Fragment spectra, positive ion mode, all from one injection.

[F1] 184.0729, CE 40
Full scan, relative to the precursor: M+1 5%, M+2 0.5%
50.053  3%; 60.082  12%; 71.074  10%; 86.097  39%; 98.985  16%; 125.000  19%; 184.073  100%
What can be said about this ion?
Fragment formulas: 125.000 C2H6O4P+, 86.097 C5H12N+. Ion formula C5H15NO4P+; adduct and structure open. Estimated probability 1.00. It comes off at 786 s.

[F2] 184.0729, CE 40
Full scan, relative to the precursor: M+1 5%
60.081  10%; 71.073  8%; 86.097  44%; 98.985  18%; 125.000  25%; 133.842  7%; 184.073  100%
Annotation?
Ion formula C5H15NO4P+; adduct and structure open. Estimated probability 1.00. It comes off at 863 s.

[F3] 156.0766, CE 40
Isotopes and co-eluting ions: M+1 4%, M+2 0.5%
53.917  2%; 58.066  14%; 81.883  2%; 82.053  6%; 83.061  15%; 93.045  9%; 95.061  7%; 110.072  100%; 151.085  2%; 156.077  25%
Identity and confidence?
[M+H]+, C6H9N3O2, NC(Cc1c[nH]cn1)C(=O)O, histidine [level 2]. Class: Organic acids and derivatives / Carboxylic acids and derivatives. It comes off at 807 s.

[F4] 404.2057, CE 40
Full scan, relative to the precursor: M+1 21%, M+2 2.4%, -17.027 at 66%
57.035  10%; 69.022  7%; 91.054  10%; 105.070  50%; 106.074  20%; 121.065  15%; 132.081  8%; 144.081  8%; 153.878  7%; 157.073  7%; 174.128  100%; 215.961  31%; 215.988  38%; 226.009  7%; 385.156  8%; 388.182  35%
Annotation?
Ion formula C22H30NO6+; adduct and structure open. Another ion of the same compound would help confirm this. Estimated probability 0.97. It comes off at 166 s.

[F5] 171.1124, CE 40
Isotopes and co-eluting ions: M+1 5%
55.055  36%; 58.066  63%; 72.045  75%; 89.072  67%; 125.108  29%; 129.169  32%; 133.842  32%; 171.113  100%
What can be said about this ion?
Main product ions: 89.072 C3H9N2O+, 72.045 C3H6NO+, 58.066 C3H8N+, 55.055 C4H7+. Ion formula C8H15N2O2+; adduct and structure open. Estimated probability 0.96. It comes off at 343 s.

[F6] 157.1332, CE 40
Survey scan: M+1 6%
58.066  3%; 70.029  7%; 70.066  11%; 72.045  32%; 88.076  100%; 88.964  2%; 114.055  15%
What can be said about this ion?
Assigned ions: 88.076 C4H10NO+, 72.045 C3H6NO+, 70.066 C4H8N+, 70.029 C3H4NO+. Ion formula C8H17N2O+; adduct and structure open. Estimated probability 0.97. It comes off at 204 s.

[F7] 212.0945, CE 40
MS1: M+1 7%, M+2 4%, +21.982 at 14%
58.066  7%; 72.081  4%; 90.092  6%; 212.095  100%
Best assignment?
Main product ions: 90.092 C4H12NO+, 72.081 C4H10N+, 58.066 C3H8N+. Ion formula C7H18NO4S+; adduct and structure open. Class: Organic sulfonic acids and derivatives. Estimated probability 0.98. It comes off at 1649 s.
Possible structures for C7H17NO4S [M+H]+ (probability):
C[N+](C)(CCO)CCCS(=O)(=O)[O-]: 28%
not listed: 72%

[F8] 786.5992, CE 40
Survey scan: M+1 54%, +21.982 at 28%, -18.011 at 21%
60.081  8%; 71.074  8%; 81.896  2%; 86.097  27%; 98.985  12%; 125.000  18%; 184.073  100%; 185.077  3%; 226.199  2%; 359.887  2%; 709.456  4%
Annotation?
Fragment formulas: 184.073 C5H15NO4P+, 125.000 C2H6O4P+, 98.985 H4O4P+, 86.097 C5H12N+, 60.081 C3H10N+. Lipid: PC 36:2 (C44H84NO8P, [M+H]+). It comes off at 164 s.

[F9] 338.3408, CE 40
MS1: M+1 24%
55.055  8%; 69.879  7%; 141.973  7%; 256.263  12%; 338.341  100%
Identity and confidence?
Assigned ions: 256.263 C16H34NO+, 55.055 C4H7+. Ion formula C22H44NO+; adduct and structure open. Estimated probability 0.94. It comes off at 153 s.
Possible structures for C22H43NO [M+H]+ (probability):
N-cyclohexylhexadecanamide, CCCCCCCCCCCCCCCC(=O)NC1CCCCC1: 33%
not listed: 67%

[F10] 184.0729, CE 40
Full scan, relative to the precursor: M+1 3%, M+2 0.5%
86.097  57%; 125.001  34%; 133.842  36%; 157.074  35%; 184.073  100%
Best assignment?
Assigned ions: 125.001 C2H6O4P+, 86.097 C5H12N+. Ion formula C5H15NO4P+; adduct and structure open. Estimated probability 1.00. It comes off at 940 s.

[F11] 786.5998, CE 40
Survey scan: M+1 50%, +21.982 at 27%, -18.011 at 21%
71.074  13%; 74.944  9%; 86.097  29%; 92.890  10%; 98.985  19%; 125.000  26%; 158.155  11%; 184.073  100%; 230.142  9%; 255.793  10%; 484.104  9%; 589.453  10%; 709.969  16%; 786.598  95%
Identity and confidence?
Assigned ions: 184.073 C5H15NO4P+, 158.155 C9H20NO+, 125.000 C2H6O4P+, 98.985 H4O4P+, 86.097 C5H12N+. Level 3: PC 36:2 | C44H84NO8P | [M+H]+. It comes off at 175 s.

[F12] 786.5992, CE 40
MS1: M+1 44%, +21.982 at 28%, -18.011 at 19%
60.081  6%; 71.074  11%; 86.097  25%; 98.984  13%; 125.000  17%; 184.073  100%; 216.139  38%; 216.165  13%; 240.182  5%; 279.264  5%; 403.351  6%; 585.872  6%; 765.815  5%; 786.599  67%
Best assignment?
Peaks explained: 216.139 C14H18NO+, 184.073 C5H15NO4P+. PC 36:2, C44H84NO8P, [M+H]+; phosphatidylcholine by its class-specific fragments. Only the total of carbons and double bonds is known. It comes off at 152 s.

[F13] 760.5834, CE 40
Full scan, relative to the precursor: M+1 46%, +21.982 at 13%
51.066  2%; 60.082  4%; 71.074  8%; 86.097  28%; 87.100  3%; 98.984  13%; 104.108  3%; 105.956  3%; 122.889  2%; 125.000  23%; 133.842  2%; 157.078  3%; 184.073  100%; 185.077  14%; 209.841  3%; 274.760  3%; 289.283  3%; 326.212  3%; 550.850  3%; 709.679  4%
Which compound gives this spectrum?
Fragments: 184.073 C5H15NO4P+, 86.097 C5H12N+. Fragments are those of a phosphatidylcholine. Mass fits PC 34:1, C42H82NO8P, as [M+H]+. Only the total of carbons and double bonds is known. It comes off at 152 s.

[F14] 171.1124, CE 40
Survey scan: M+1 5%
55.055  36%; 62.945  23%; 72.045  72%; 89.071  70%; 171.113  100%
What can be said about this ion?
Assigned ions: 89.071 C3H9N2O+, 72.045 C3H6NO+. Ion formula C8H15N2O2+; adduct and structure open. Estimated probability 0.99. It comes off at 420 s.

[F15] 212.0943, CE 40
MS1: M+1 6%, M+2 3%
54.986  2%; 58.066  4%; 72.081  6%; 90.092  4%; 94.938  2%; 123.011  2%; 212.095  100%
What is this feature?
Assigned ions: 90.092 C4H12NO+, 72.081 C4H10N+, 58.066 C3H8N+. Ion formula C7H18NO4S+; adduct and structure open. Estimated probability 1.00. It comes off at 554 s.
Possible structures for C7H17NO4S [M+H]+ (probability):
C[N+](C)(CCO)CCCS(=O)(=O)[O-]: 30%
not listed: 70%

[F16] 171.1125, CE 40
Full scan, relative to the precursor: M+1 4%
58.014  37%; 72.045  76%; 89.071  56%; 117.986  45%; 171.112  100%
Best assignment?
Fragment formulas: 89.071 C3H9N2O+, 72.045 C3H6NO+. Ion formula C8H15N2O2+; adduct and structure open. Estimated probability 0.96. It comes off at 498 s.

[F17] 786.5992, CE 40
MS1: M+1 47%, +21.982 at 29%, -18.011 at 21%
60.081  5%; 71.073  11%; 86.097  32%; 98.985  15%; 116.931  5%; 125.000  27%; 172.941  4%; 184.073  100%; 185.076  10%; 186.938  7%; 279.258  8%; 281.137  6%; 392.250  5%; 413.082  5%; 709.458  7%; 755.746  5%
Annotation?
phosphatidylcholine; PC 36:2; C44H84NO8P; [M+H]+. Sum composition; the individual chains are not resolved. It comes off at 156 s.

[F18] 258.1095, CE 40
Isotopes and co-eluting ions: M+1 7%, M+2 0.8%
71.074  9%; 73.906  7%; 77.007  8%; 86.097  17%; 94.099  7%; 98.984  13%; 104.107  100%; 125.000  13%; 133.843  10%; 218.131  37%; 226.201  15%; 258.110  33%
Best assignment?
Assigned ions: 125.000 C2H6O4P+, 104.107 C5H14NO+, 86.097 C5H12N+. Ion formula C8H21NO6P+; adduct and structure open. Class: Glycerophospholipids. Estimated probability 1.00. It comes off at 623 s.

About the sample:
MS platform: Thermo Q Exactive Orbitrap
Study design: Cell culture medium (DMEM with 10% fetal bovine serum) was treated with or without hydrogen peroxide to find catabolic products of tryptophan. The metabolomes of treated and untreated medium were compared by untargeted LC-MS.
Sample: material: DMEM with 10% fetal bovine serum; run type: medium control; chromatography: HILIC; SeQuant ZIC-pHILIC 5um polymer, 150x2.1mm; group: VEH
Title: Identifying a tryptophan derivative in hydrogen peroxide-treated cell culture medium
